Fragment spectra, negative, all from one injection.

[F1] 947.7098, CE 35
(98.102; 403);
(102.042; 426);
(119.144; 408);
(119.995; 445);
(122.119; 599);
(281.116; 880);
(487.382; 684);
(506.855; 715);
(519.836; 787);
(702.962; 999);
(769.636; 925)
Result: No annotation. RT = 601 s

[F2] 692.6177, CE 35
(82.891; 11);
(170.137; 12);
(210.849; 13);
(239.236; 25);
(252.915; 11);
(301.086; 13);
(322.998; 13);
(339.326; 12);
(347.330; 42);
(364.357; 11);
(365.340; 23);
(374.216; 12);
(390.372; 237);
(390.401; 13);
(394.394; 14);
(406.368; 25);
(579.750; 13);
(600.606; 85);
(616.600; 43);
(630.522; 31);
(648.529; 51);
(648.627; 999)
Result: Ion formula C43H82NO5-; adduct and structure open. Class: Sphingolipids. (p = 0.97). RT = 603 s.
Peaks: m/z 648.627 C42H82NO3- (loss of CO2) | m/z 616.600 C41H78NO2- (loss of C2H4O3) | m/z 600.606 C41H78NO- (loss of C2H4O4) | m/z 390.372 C26H48NO- | m/z 347.330 C24H43O-

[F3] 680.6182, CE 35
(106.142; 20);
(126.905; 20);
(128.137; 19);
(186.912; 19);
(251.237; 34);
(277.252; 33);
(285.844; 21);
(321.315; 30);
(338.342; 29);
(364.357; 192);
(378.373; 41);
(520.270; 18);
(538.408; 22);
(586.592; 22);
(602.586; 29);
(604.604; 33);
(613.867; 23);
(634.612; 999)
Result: Ion formula C42H82NO5-; adduct and structure open. Class: Sphingolipids. (p = 1.00). RT = 605 s.
Peaks: m/z 634.612 C41H80NO3- (loss of CH2O2) | m/z 378.373 C25H48NO- | m/z 364.357 C24H46NO-

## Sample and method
Sample origin: Homo sapiens
MS platform: Obitrap ID-X Tribrid
Study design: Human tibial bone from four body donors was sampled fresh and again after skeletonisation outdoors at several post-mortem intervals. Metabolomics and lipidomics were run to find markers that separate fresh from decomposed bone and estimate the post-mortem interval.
Material: tibial bone
Time: 2-10 days (fresh, pre-placement)
Method: HILIC, negative ESI, metabolomics
Decomposition stage: Fresh
Clinical group: deceased body donor
Data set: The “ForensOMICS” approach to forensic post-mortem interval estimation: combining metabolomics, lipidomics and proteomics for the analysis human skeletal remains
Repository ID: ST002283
